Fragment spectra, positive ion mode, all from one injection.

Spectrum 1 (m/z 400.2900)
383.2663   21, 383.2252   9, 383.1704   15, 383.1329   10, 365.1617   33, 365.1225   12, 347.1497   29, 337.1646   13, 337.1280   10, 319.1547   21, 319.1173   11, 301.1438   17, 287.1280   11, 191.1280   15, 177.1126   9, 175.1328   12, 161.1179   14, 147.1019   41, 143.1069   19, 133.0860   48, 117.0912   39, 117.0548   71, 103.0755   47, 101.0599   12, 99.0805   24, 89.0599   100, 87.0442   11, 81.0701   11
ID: Ion C18H42NO8+, likely [M+NH4]+ of C18H38O8; structure open. Class: Organooxygen compounds. RT = 316 s

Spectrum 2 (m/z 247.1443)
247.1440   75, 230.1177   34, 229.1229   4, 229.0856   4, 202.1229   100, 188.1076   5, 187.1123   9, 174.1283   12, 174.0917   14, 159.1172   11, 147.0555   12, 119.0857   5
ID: The ion is C14H19N2O2+. RT = 301 s

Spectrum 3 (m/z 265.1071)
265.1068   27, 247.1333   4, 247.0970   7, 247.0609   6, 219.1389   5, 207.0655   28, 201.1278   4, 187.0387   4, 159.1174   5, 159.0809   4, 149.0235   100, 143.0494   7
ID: Fragment formulas: 247.0970 C14H15O4+, 207.0655 C11H11O4+, 149.0235 C8H5O3+, 143.0494 C10H7O+. The ion is C14H17O5+. RT = 319 s

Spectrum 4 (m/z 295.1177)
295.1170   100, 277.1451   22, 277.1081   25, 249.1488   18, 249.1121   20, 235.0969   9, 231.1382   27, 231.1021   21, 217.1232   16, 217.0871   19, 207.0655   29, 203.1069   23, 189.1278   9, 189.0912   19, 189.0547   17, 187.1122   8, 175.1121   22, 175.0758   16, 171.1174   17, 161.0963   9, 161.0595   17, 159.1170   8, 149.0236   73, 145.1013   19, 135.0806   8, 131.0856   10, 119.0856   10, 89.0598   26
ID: Ion C15H19O6+, likely [M+H]+ of C15H18O6; structure open. RT = 305 s

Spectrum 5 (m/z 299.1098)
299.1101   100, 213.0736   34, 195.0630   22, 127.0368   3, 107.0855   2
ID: Ion C12H20NaO7+, likely [M+Na]+ of C12H20O7; structure open. RT = 298 s.
Ranked candidates for C12H20O7 [M+Na]+: 3R-[3R-(3R-Hydroxybutyryloxy)-butyryloxy)buteric acid, CC(O)CC(=O)OC(C)CC(=O)OC(C)CC(=O)O, p=49%; none of these, p=51%

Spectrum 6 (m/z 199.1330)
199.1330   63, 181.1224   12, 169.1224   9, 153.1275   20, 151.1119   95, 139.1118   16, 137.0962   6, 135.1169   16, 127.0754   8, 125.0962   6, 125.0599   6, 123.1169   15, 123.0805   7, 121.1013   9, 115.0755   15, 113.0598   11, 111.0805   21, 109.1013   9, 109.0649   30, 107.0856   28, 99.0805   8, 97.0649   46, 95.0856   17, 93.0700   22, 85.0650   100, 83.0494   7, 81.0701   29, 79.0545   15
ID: Ion C11H19O3+, likely [M+H]+ of C11H18O3; structure open. RT = 284 s

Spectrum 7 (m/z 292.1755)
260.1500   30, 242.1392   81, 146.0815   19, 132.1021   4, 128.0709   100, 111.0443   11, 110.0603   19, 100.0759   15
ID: Fragments: 260.1500 C12H22NO5+, 242.1392 C12H20NO4+, 128.0709 C6H10NO2+, 110.0603 C6H8NO+. Ion formula probably C13H26NO6+. RT = 277 s

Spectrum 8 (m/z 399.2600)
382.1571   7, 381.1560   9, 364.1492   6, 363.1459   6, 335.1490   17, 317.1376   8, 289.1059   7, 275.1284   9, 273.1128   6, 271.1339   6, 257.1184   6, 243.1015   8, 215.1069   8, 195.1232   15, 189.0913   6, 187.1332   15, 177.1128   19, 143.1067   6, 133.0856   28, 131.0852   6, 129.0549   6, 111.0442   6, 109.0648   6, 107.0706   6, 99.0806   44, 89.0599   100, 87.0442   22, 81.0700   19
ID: Assigned ions: 99.0806 C6H11O+, 89.0599 C4H9O2+. Ion C18H39O9+, likely [M+H]+ of C18H38O9; structure open. RT = 280 s

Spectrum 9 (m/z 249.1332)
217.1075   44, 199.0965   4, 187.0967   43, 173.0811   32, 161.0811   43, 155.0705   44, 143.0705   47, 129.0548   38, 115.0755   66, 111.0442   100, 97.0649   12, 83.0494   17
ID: Main product ions: 115.0755 C6H11O2+, 111.0442 C6H7O2+. Ion C11H21O6+, likely [M+H]+ of C11H20O6; structure open. RT = 287 s.
Ranked candidates for C11H20O6 [M+H]+: 6-O-[2-(2-hydroxyethoxy)ethyl] 1-O-methyl hexanedioate, COC(=O)CCCCC(=O)OCCOCCO (in silico), p=13%; O=C(O)CCCCCC(=O)OCCOCCO (in silico), p=4%; none of these, p=83%

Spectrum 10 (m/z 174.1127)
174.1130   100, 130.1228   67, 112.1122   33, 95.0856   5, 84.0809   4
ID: The ion is C8H16NO3+. Possibly formed in the source. RT = 282 s

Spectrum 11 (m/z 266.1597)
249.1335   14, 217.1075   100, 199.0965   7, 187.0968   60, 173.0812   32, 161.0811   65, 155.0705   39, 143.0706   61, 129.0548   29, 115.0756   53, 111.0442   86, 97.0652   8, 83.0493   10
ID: Assigned ions: 217.1075 C10H17O5+, 111.0442 C6H7O2+. Ion C11H24NO6+, likely [M+NH4]+ of C11H20O6; structure open. RT = 287 s.
Ranked candidates for C11H20O6 [M+NH4]+: 6-O-[2-(2-hydroxyethoxy)ethyl] 1-O-methyl hexanedioate, COC(=O)CCCCC(=O)OCCOCCO (in silico), p=15%; O=C(O)CCCCCC(=O)OCCOCCO (in silico), p=3%; none of these, p=82%

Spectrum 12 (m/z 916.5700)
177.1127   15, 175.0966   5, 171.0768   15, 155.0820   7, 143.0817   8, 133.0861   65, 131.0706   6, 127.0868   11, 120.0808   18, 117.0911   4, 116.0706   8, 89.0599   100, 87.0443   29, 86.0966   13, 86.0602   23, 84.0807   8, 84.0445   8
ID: Fragments: 133.0861 C6H13O3+, 89.0599 C4H9O2+. The ion is C40H86NO21+. Class: Organooxygen compounds. RT = 323 s

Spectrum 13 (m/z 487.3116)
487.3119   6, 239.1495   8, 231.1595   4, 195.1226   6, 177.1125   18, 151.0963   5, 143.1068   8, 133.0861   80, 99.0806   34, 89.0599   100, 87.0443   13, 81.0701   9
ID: Ion C22H47O11+, likely [M+H]+ of C22H46O11; structure open. Class: Organooxygen compounds. RT = 304 s

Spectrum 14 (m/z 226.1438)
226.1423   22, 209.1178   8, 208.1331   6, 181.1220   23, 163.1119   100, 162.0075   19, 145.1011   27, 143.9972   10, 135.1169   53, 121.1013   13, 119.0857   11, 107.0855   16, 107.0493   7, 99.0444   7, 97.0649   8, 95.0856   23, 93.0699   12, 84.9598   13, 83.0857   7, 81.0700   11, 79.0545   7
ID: Assigned ions: 181.1220 C11H17O2+, 163.1119 C11H15O+, 145.1011 C11H13+, 135.1169 C10H15+, 107.0855 C8H11+, 95.0856 C7H11+. The ion is C12H20NO3+. RT = 315 s

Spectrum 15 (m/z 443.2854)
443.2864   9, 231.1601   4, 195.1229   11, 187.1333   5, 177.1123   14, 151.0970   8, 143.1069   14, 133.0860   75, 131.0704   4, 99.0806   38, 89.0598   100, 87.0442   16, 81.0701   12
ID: Peaks explained: 177.1123 C8H17O4+, 143.1069 C8H15O2+, 133.0860 C6H13O3+, 99.0806 C6H11O+, 89.0598 C4H9O2+, 87.0442 C4H7O2+. The ion is C20H43O10+. RT = 295 s

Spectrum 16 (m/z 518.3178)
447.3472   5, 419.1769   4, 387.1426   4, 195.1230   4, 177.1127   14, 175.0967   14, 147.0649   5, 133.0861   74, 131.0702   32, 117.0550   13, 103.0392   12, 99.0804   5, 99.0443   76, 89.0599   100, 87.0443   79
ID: Main product ions: 175.0967 C8H15O4+, 133.0861 C6H13O3+, 131.0702 C6H11O3+, 99.0443 C5H7O2+, 89.0599 C4H9O2+, 87.0443 C4H7O2+. Ion C22H48NO12+, likely [M+NH4]+ of C22H44O12; structure open. Class: Carboxylic acids and derivatives. RT = 304 s.
Ranked candidates for C22H44O12 [M+NH4]+: COC(=O)CCOCCOCCOCCOCCOCCOCCOCCOCCOCCO, p=47%; COCCOCCOCCOCCOCCOCCOCCOCCOCCOCCC(=O)O, p=4%; none of these, p=49%

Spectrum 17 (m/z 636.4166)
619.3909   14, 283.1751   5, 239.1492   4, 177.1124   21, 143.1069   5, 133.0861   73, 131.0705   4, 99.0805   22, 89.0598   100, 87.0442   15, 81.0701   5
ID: Ion C28H62NO14+, likely [M+NH4]+ of C28H58O14; structure open. RT = 328 s

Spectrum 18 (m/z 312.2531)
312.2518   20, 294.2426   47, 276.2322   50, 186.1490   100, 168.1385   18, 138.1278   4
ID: Ion C18H34NO3+, likely [M+H]+ of C18H33NO3; structure open. RT = 297 s

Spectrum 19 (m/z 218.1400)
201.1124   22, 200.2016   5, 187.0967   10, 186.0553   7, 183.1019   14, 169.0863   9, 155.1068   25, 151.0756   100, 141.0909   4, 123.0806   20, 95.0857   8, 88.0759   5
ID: Ion C10H20NO4+, likely [M+NH4]+ of C10H16O4; structure open. RT = 326 s.
Ranked candidates for C10H16O4 [M+NH4]+: methyl 5-(5-oxooxolan-2-yl)pentanoate, COC(=O)CCCCC1CCC(=O)O1, p=8%; methyl 4-[(3R,5R)-5-methyl-2-oxooxolan-3-yl]butanoate, COC(=O)CCCC1CC(C)OC1=O, p=7%; methyl 3-(2,2-dimethyl-5-oxooxolan-3-yl)propanoate, COC(=O)CCC1CC(=O)OC1(C)C, p=6%; none of these, p=79%

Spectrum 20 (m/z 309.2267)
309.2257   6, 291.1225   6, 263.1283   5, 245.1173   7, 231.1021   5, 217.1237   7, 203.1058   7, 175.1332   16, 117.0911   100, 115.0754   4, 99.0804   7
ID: Assigned ions: 175.1332 C9H19O3+, 117.0911 C6H13O2+, 99.0804 C6H11O+. Ion C15H33O6+, likely [M+H]+ of C15H32O6; structure open. RT = 322 s

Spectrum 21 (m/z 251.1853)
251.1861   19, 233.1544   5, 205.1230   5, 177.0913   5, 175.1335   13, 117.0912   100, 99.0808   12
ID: Ion C12H27O5+, likely [M+H]+ of C12H26O5; structure open. Class: Organooxygen compounds. RT = 280 s

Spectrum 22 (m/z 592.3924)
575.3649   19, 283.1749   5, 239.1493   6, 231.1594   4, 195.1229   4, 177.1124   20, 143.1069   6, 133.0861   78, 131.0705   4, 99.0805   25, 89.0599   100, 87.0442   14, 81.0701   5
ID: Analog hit: dodecaethylene glycol | OCCOCCOCCOCCOCCOCCOCCOCCOCCOCCOCCOCCO | [M+NH4]+ | delta +28.0313 | +C2H4. Likely C26H54O13, observed as [M+NH4]+. Treat the relationship as a lead only. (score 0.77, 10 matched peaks). RT = 321 s

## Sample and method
Source given for the study: environmental samples
Instrument: Q Exactive
Setting: coral reef, Moorea
Material: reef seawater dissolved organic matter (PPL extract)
Extract: solid-phase extraction (PPL)
Title: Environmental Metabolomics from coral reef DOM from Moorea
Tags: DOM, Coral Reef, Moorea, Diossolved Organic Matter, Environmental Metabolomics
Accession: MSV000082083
